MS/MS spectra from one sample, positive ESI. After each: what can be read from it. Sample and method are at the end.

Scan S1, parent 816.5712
184.0733 12
631.5637 100 C41H75O4+
675.5327 22 C38H76O7P+
758.5670 76 C42H81NO8P+ (C2H2O2 lost)
816.5701 50 C44H83NO10P+ precursor
Result: PS 38:2, C44H82NO10P, [M+H]+; phosphatidylserine by its class-specific fragments. RT = 6.5 min

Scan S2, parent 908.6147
184.0730 3
341.3041 2
549.4860 2
604.5380 3
605.5424 7
630.6147 3
631.5638 100 C41H75O4+
648.6263 14 C42H82NO3+
649.6308 28 C46H81O+
666.6373 23 C42H84NO4+
808.5916 2
809.5844 19
810.6778 4
811.6801 25
828.6923 14
891.6323 38
908.6103 52
Result: Precursor ion composition C47H91NO13P+; no structure assigned. RT = 6.5 min

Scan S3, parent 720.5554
184.0727 43
285.2419 50 C17H33O3+
313.2732 56 C19H37O3+
523.4692 100 C33H63O4+
541.4814 21 C33H65O5+
579.5292 5
703.5306 4
720.5496 92
Result: Lipid: MGDG 14:0_16:0 (C39H74O10, [M+NH4]+). RT = 6.5 min

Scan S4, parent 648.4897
229.2162 1
254.2504 1
257.2102 2
266.2850 2
279.2701 4 C19H35O+
285.2430 64 C17H33O3+
313.2751 3 C19H37O3+
364.2625 33 C18H39NO4P+
392.2945 2
408.2509 3 C19H39NO6P+
507.4771 20 C33H63O3+
630.4891 3 C35H69NO6P+ (H2O lost)
630.6143 2
631.4897 1
648.4957 100 C35H71NO7P+ precursor
Result: Ion C35H71NO7P+, likely [M+H]+ of C35H70NO7P; structure open. Class: Glycerophospholipids. RT = 6.6 min

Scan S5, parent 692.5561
125.0011 2
184.0744 51
577.5162 13 C37H69O4+
690.3361 1
692.5529 100 C38H79NO7P+ precursor
Result: Lipid: PC O-30:0 (C38H78NO7P, [M+H]+). Only the total of carbons and double bonds is known. RT = 6.6 min

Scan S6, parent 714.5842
250.2542 7
252.2701 2 C17H34N+
264.2687 28 C18H34N+
282.2781 3 C18H36NO+
504.5121 2 C34H66NO+
516.5133 13 C35H66NO+
518.5300 3 C35H68NO+
534.5228 46 C35H68NO2+
552.5318 7
655.4661 2
696.5736 100 C41H78NO7+ (H2O lost)
714.5813 54 C41H80NO8+ precursor
Result: Level 3: C41H79NO8 | [M+H]+ | HexCer 18:1;O2/17:0 or isomer. Compound class: hexosylceramide. RT = 6.6 min

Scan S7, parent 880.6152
264.2672 7 C18H34N+
590.5845 5 C39H76NO2+
602.5883 24 C40H76NO2+
620.5936 23
638.6088 2
782.6466 100 C46H88NO8+ (H2O4S lost)
800.6556 24 C46H90NO9+ (SO3 lost)
822.5916 4
862.6027 5 C46H88NO11S+ (H2O lost)
880.6104 20 C46H90NO12S+ precursor
Result: Ion C46H90NO12S+, likely [M+H]+ of C46H89NO12S; structure open. Class: Sphingolipids. RT = 6.6 min

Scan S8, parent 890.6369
264.2690 13 C18H34N+
612.6062 10 C42H78NO+
630.6147 26
648.6268 4
792.6678 100 C48H90NO7+ (H2O4S lost)
810.6776 25 C48H92NO8+ (SO3 lost)
872.6217 2
890.6345 22 C48H92NO11S+ precursor
Result: The ion is C48H92NO11S+. Class: Sphingolipids. RT = 6.8 min

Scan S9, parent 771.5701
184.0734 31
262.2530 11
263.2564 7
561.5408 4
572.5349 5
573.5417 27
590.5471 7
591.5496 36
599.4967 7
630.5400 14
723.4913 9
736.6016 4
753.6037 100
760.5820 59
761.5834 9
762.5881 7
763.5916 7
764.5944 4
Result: No annotation. RT = 6.9 min

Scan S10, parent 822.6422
184.0725 3
262.2529 5 C18H32N+
264.2691 10 C18H34N+
339.2892 7 C21H39O3+
480.3069 7
612.5708 5 C41H74NO2+
624.5692 32 C42H74NO2+
626.5787 4
635.5864 5
637.5966 7 C44H77O2+
642.5811 36 C42H76NO3+
651.5345 5
660.5892 5 C42H78NO4+
681.5750 4
764.5956 4
804.6318 100 C48H86NO8+ (H2O lost)
822.6312 70
Result: Lipid HexCer 42:4;O3 (C48H87NO9, [M+H]+); chains and positions are not fixed. RT = 7.0 min

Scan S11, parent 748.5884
184.0740 18
285.2427 5 C17H33O3+
313.2732 81 C19H37O3+
341.3050 6 C21H41O3+
551.4998 100 C35H67O4+
569.5116 20 C35H69O5+
607.5514 4
731.5657 4 C41H79O10+ (NH3 lost)
748.5817 58
Result: [M+NH4]+ of MGDG 16:0_16:0, C41H78O10 (rule-based lipid annotation). RT = 7.1 min

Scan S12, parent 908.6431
264.2694 9 C18H34N+
605.5451 8
618.6154 2
630.6120 23
632.6317 3
648.6250 22
666.6487 3
810.6765 100 C48H92NO8+ (H2O4S lost)
828.6807 28
890.6099 3
890.6422 3
908.6356 30
Result: Ion C48H94NO12S+, likely [M+H]+ of C48H93NO12S; structure open. Class: Sphingolipids. RT = 7.2 min

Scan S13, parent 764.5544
184.0733 76 C5H15NO4P+
185.0769 14
186.0770 13
293.2808 4
361.2703 12
373.2725 4
378.2750 28 C19H41NO4P+
387.2886 100 C25H39O3+
389.3158 4
404.2976 6
591.5294 16
623.5370 41
706.5287 6
Result: The ion is C44H79NO7P+. Class: Glycerophospholipids. RT = 7.2 min

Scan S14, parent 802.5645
184.0728 19 C5H15NO4P+
339.2890 8 C21H39O3+
340.2942 7
390.2774 6
413.3066 8 C27H41O3+
522.3546 4
605.5394 4
623.5627 2
640.6078 3
661.5472 3
703.5433 18 C43H76O5P+ (C4H5NO2 lost)
742.4873 5
744.5849 100
767.6208 2
770.6170 3
Result: The ion is C47H81NO7P+. Class: Glycerophospholipids. RT = 7.2 min

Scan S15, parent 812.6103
125.0000 1
184.0739 27 C5H15NO4P+
185.0759 1
264.2682 3 C18H34N+
614.6208 1 C42H80NO+
632.6306 4
650.6426 1
794.6819 10
812.6135 100 C46H87NO8P+ precursor
Result: [M+H]+ of PC 38:3, C46H86NO8P (rule-based lipid annotation). Sum composition; the individual chains are not resolved. RT = 7.2 min

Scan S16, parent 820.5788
184.0731 100 C5H15NO4P+
633.5702 7
634.5843 10
635.5858 56
679.5623 72
761.5887 4
762.5891 38
817.9793 3
Result: The ion is C47H83NO8P+. Class: Glycerophospholipids. RT = 7.2 min

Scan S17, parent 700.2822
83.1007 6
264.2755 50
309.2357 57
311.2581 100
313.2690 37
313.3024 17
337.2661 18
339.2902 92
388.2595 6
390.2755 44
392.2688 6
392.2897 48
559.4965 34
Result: Level 4: C36H40F3N3O8 | [M+H]+. RT = 7.3 min

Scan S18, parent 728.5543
121.1018 3 C9H13+
135.1177 3 C10H15+
247.2425 3
265.2532 6 C18H33O+
292.3005 9 C20H38N+
305.2840 8 C21H37O+
308.2946 4 C20H38NO+
338.2094 3
339.2886 100 C21H39O3+
390.2753 98 C20H41NO4P+
446.3011 3 C23H45NO5P+
462.2970 19 C23H45NO6P+
464.3134 6
569.5267 3
587.5364 65 C39H71O3+
710.5463 11
726.2173 5
728.5519 51 C41H79NO7P+ precursor
Result: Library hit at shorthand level: PE O-36:3 | C41H78NO7P | [M+H]+. RT = 7.3 min

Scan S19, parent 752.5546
203.1795 2
269.2260 2 C20H29+
294.3153 3 C20H40N+
307.2998 3 C21H39O+
361.2736 58 C23H37O3+
392.2913 38 C20H43NO4P+
466.3270 2
484.2805 6 C25H43NO6P+
611.5384 23 C41H71O3+
734.5427 3 C43H77NO6P+ (H2O lost)
752.5540 100 C43H79NO7P+ precursor
Result: Lipid PE O-38:5 (C43H78NO7P, [M+H]+); chains and positions are not fixed. RT = 7.5 min

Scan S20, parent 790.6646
86.0983 2
125.0007 5 C2H6O4P+
184.0736 100 C5H15NO4P+
185.0765 52
186.0782 23
605.5466 8
788.0776 12
Result: Lipid: PC O-37:0 (C45H92NO7P, [M+H]+). RT = 7.5 min

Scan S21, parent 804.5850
184.0747 3
387.2879 2 C25H39O3+
389.3027 1 C25H41O3+
390.2748 12 C20H41NO4P+
415.3187 28 C27H43O3+
418.2986 1
418.3130 1
538.3291 2 C29H49NO6P+
589.5711 4
605.5428 1
607.5820 4 C43H75O+
663.5674 12
746.5981 4
769.6323 13
786.5518 1
787.6398 7
790.6168 1
804.5863 100 C47H83NO7P+ precursor
Result: The ion is C47H83NO7P+. Class: Glycerophospholipids. RT = 7.5 min

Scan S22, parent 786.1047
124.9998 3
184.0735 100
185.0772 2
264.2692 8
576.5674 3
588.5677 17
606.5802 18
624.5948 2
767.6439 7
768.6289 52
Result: No confident match or formula. RT = 7.5 min

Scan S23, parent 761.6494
125.0003 2
184.0737 54 C5H15NO4P+
185.0761 3
313.2739 8 C19H37O3+
314.2765 6
339.2897 2
340.2924 2
563.5357 4 C37H71O3+
564.5416 20
581.5482 3
582.5509 13
599.6053 2
759.2018 2
761.6383 100
Result: sphingomyelin; SM 38:0;O2; C43H89N2O6P; [M+H]+. Sum composition; the individual chains are not resolved. RT = 7.6 min

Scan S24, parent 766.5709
184.0737 2 C5H15NO4P+
262.2544 2 C18H32N+
263.2574 2
264.2591 1
280.2955 1
293.2837 1
361.2722 3 C23H37O3+
375.2887 1 C24H39O3+
378.2747 10 C19H41NO4P+
389.3039 26 C25H41O3+
406.3058 2 C21H45NO4P+
452.3081 1
512.3220 1
586.5788 1 C36H76NO4+
625.5552 10 C42H73O3+
748.5649 1 C44H79NO6P+ (H2O lost)
764.1235 1
766.5723 100 C44H81NO7P+ precursor
Result: The ion is C44H81NO7P+. Class: Glycerophospholipids. RT = 7.6 min

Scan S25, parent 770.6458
184.0740 6
250.2537 2
252.2706 2 C17H34N+
264.2694 26 C18H34N+
282.2796 3 C18H36NO+
572.5743 14 C39H74NO+
574.5872 2
590.5849 46 C39H76NO2+
608.5941 7
752.6368 100 C45H86NO7+ (H2O lost)
770.6361 51
Result: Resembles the [M+H]+ spectrum of HexCer 35:1;O2 (m/z 714.5878); the precursor differs by +C4H8. That gives C45H87NO8 ([M+H]+). The link is tentative. RT = 7.7 min

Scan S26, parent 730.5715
121.1019 2 C9H13+
135.1175 3 C10H15+
247.2419 3 C18H31+
265.2527 5 C18H33O+
294.3166 9 C20H40N+
307.3002 12 C21H39O+
308.2952 3 C20H38NO+
339.2886 100 C21H39O3+
364.2607 4 C18H39NO4P+
367.3203 10 C23H43O3+
392.2912 87 C20H43NO4P+
462.2968 15 C23H45NO6P+
466.3279 5
571.5425 2
589.5522 56 C39H73O3+
712.5615 9
728.2307 3
730.5678 55 C41H81NO7P+ precursor
Result: [M+H]+ of PE O-36:2, C41H80NO7P; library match, given at the level the spectrum supports. Only the total of carbons and double bonds is known. RT = 7.8 min

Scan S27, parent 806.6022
184.0741 3 C5H15NO4P+
292.2992 1
389.3036 2 C25H41O3+
390.2770 16
417.3364 40 C27H45O3+
418.3080 1
540.3445 3 C29H51NO6P+
665.5827 15
748.6101 1
806.6042 100 C47H85NO7P+ precursor
Result: The ion is C47H85NO7P+. Class: Glycerophospholipids. RT = 7.8 min

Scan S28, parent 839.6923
184.0731 27 C5H15NO4P+
252.2706 1
262.2528 1
264.2672 3 C18H34N+
265.2699 1
617.6010 1
624.6028 1
629.6045 4
642.6121 5
647.6094 2
660.6129 1
781.5910 1
804.6649 13 C49H91NO5P+ (H2O + NH3 lost)
809.6542 1
822.6740 9 C49H93NO6P+ (NH3 lost)
839.6943 100 C49H96N2O6P+ precursor
Result: sphingomyelin; SM 44:3;O2; C49H95N2O6P; [M+H]+. RT = 7.8 min

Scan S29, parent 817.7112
184.0733 100 C5H15NO4P+
185.0760 32
186.0769 24
187.0808 5
264.2672 5 C18H34N+
339.2883 4 C21H39O3+
590.5833 3
602.5840 17
620.5919 20
637.6279 4
638.6052 4
655.6393 9
730.5686 12
782.6442 65
799.6793 7
800.6544 34
Result: Fragments are those of a sphingomyelin. Mass fits SM 42:0;O2, C47H97N2O6P, as [M+H]+. Only the total of carbons and double bonds is known. RT = 7.9 min

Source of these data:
Organism or sample type: Mus musculus
Treatment: control diet
Strain: BKS (C57BLKS/J)
Method: QTOF positive mode
Material: sciatic nerve
Genotype: wild type
Time: 36 weeks of age
Dataset: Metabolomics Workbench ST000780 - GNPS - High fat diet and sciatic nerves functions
